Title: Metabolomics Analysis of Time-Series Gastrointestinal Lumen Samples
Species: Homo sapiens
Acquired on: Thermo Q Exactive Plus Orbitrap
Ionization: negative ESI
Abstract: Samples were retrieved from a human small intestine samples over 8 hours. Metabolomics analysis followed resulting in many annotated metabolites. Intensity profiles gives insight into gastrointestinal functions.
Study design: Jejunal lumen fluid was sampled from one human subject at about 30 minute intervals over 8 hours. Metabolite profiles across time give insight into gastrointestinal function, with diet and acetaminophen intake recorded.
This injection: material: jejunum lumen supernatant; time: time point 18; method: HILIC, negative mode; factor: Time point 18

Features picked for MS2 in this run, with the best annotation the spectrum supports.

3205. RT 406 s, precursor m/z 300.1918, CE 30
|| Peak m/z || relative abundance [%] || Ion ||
|| 73.0392 || 5 || C2H5N2O- ||
|| 130.0857 || 81 || C6H12NO2- ||
|| 141.1026 || 4 || C7H13N2O- ||
|| 169.0966 || 26 || C8H13N2O2- ||
|| 199.1802 || 33 || C11H23N2O- ||
|| 256.2027 || 24 ||  ||
|| 300.1918 || 100 || precursor ||
Annotation?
Ion formula C14H26N3O4-; adduct and structure open. Confidence 1.00.

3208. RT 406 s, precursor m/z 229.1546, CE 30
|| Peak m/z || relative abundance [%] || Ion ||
|| 97.0027 || 4 || C3HN2O2- ||
|| 98.0059 || 2 ||  ||
|| 116.0701 || 31 || C5H10NO2- ||
|| 142.0244 || 4 ||  ||
|| 143.0285 || 7 ||  ||
|| 185.1646 || 38 || C10H21N2O- ||
|| 229.1547 || 100 || precursor ||
Best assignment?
C11H21N2O3-; most likely C11H22N2O3 as [M-H]-. No structure assigned. Class: Carboxylic acids and derivatives. Confidence 0.97.
Structure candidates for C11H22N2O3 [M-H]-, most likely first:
  Leucylvaline, CC(C)CC(N)C(=O)NC(C(=O)O)C(C)C, p=0.26
  H-Ile-Val-OH, CCC(C)C(N)C(=O)NC(C(=O)O)C(C)C, p=0.12
  none of these, p=0.62

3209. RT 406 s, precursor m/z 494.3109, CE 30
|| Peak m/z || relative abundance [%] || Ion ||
|| 74.0232 || 18 || C2H4NO2- ||
|| 77.0077 || 2 ||  ||
|| 104.0337 || 14 || C3H6NO3- ||
|| 335.8203 || 2 ||  ||
|| 381.1970 || 2 ||  ||
|| 432.3111 || 12 ||  ||
|| 464.2990 || 38 || C26H42NO6- ||
|| 494.3109 || 100 || precursor ||
Best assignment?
Ion formula C27H44NO7-; adduct and structure open. Confidence 1.00.

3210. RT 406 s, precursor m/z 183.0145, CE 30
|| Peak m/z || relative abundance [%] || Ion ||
|| 64.9982 || 9 ||  ||
|| 69.0078 || 77 || C2HN2O- ||
|| 70.0111 || 9 ||  ||
|| 94.9155 || 15 ||  ||
|| 96.0186 || 100 || C3H2N3O- ||
|| 97.0026 || 76 || C3HN2O2- ||
|| 97.0224 || 15 ||  ||
|| 112.9979 || 11 || C3HN2O3- ||
|| 133.9417 || 9 ||  ||
|| 139.0249 || 20 || C4H3N4O2- ||
|| 140.0096 || 67 || C4H2N3O3- ||
|| 140.0289 || 35 ||  ||
|| 183.0150 || 42 || precursor ||
Best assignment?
C5H3N4O4-; most likely C5H4N4O4 as [M-H]-. No structure assigned. Confidence 0.98.
Structure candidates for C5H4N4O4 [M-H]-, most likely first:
  5-Hydroxyisourate, O=C1N=C(O)C2(O)NC(O)=NC2=N1, p=0.30
  1,3,6,8-Tetraazaspiro[4.4]nonane-2,4,7,9-tetrone, O=C1NC(=O)C2(N1)NC(=O)NC2=O, p=0.16
  1-hydroxy-7,9-dihydro-3H-purine-2,6,8-trione, O=c1[nH]c2[nH]c(=O)n(O)c(=O)c2[nH]1, p=0.09
  O=C1NC(=O)C23NC(=O)NC2(N1)O3, p=0.07
  8,8-dihydroxy-3H-purine-2,6-dione, O=c1[nH]c(=O)c2c([nH]1)=NC(O)(O)N=2, p=0.06
  none of these, p=0.32

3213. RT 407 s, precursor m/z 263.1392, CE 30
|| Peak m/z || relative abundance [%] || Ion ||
|| 89.0228 || 17 ||  ||
|| 91.0535 || 5 || C7H7- (*Cc1ccccc1) ||
|| 115.0860 || 71 || C5H11N2O- (*NC(=O)C(N)C(C)C) ||
|| 147.0435 || 19 || C9H7O2- (*C(Cc1ccccc1)C(=O)O) ||
|| 164.0703 || 13 || C9H10NO2- (*NC(Cc1ccccc1)C(=O)O) ||
|| 219.1490 || 8 || C13H19N2O- ||
|| 244.8413 || 8 ||  ||
|| 263.1392 || 100 || precursor ||
What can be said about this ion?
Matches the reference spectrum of Valylphenylalanine. Formula C14H20N2O3, ion [M-H]-, structure CC(C)C(N)C(=O)NC(Cc1ccccc1)C(=O)O. No standard was run, so an isomer is possible.

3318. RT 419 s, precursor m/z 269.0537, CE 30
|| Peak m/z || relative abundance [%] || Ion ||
|| 92.9267 || 5 ||  ||
|| 94.9237 || 5 ||  ||
|| 115.0498 || 5 || C4H7N2O2- ||
|| 125.0344 || 13 || C5H5N2O2- ||
|| 143.0446 || 100 || C5H7N2O3- ||
|| 211.1312 || 42 ||  ||
|| 233.0776 || 25 ||  ||
What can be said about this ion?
C8H14ClN2O6-; most likely C8H14N2O6 as [M+Cl]-. No structure assigned. This ion alone may not settle the call. Confidence 0.92.

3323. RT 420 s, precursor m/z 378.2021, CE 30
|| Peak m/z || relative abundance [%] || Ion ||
|| 115.0861 || 16 || C5H11N2O- ||
|| 116.0701 || 93 || C5H10NO2- ||
|| 119.0488 || 7 || C8H7O- ||
|| 125.0703 || 4 || C6H9N2O- ||
|| 129.1018 || 7 || C6H13N2O- ||
|| 155.0810 || 7 || C7H11N2O2- ||
|| 218.1175 || 30 || C13H16NO2- ||
|| 228.1706 || 26 ||  ||
|| 261.1234 || 23 || C14H17N2O3- ||
|| 272.1607 || 11 ||  ||
|| 378.2021 || 100 || precursor ||
What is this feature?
Ion formula C19H28N3O5-; adduct and structure open. Confidence 1.00.

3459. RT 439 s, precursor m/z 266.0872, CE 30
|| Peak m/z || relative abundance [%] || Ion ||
|| 54.9996 || 18 ||  ||
|| 59.0123 || 100 || C2H3O2- ||
|| 71.0123 || 24 || C3H3O2- ||
|| 89.0230 || 25 || C3H5O3- ||
|| 100.0389 || 67 || C4H6NO2- ||
|| 101.0230 || 82 || C4H5O3- ||
|| 112.1193 || 18 ||  ||
|| 113.1068 || 18 ||  ||
|| 119.0334 || 34 || C4H7O4- ||
|| 194.0435 || 16 ||  ||
|| 201.2127 || 33 ||  ||
|| 219.9836 || 28 ||  ||
Best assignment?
Formula C8H15NO6, ion [M+HCOO]-. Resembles N-acetylglucosamine (CC(O)=NC1C(O)OC(CO)C(O)C1O) but not peak for peak; possibly an isomer. Alternative with the same formula: N-Acetyl-D-Mannosamine (CC(=O)NC(C=O)C(O)C(O)C(O)CO).

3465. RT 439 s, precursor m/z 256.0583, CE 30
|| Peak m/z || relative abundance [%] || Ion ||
|| 59.0123 || 75 || C2H3O2- ||
|| 71.0121 || 9 || C3H3O2- ||
|| 89.0225 || 12 || C3H5O3- ||
|| 100.0388 || 64 || C4H6NO2- ||
|| 101.0227 || 71 || C4H5O3- ||
|| 119.0333 || 55 || C4H7O4- ||
|| 154.1277 || 7 ||  ||
|| 256.0582 || 100 || precursor ||
Annotation?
C8H15NO6, seen as [M+Cl]-. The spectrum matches N-acetylglucosamine, C1(CO)OC(O)C(N=C(C)O)C(O)C1O (MSI level 2). Ambiguous: N-Acetyl-D-Mannosamine (CC(=O)NC(C=O)C(O)C(O)C(O)CO) fits too.

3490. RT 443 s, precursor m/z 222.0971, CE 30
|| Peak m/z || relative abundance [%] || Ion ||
|| 58.0284 || 6 || C2H4NO- ||
|| 59.0123 || 100 || C2H3O2- ||
|| 71.0122 || 34 || C3H3O2- ||
|| 89.0228 || 5 || C3H5O3- ||
|| 96.0437 || 5 || C5H6NO- ||
|| 100.0388 || 22 || C4H6NO2- ||
|| 101.0229 || 4 || C4H5O3- ||
|| 102.0542 || 5 || C4H8NO2- ||
|| 113.0230 || 13 || C5H5O3- ||
|| 114.0544 || 50 || C5H8NO2- ||
|| 126.0545 || 28 || C6H8NO2- ||
|| 130.0496 || 16 || C5H8NO3- ||
|| 138.0548 || 14 || C7H8NO2- ||
|| 156.0654 || 16 || C7H10NO3- ||
|| 180.0865 || 12 || C6H14NO5- ||
|| 204.0871 || 4 ||  ||
|| 222.0972 || 64 || precursor ||
Annotation?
Ion formula C8H16NO6-; adduct and structure open. Confidence 1.00.

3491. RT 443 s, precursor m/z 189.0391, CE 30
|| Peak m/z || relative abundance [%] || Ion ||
|| 99.0071 || 19 || C4H3O3- ||
|| 129.0177 || 100 || C5H5O4- ||
|| 174.0155 || 25 || C6H6O6-• ||
|| 189.0391 || 28 || precursor ||
Annotation?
Ion formula C7H9O6-; adduct and structure open. Confidence 1.00.

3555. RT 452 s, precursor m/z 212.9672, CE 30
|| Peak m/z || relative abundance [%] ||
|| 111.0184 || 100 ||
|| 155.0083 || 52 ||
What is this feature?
Unknown.
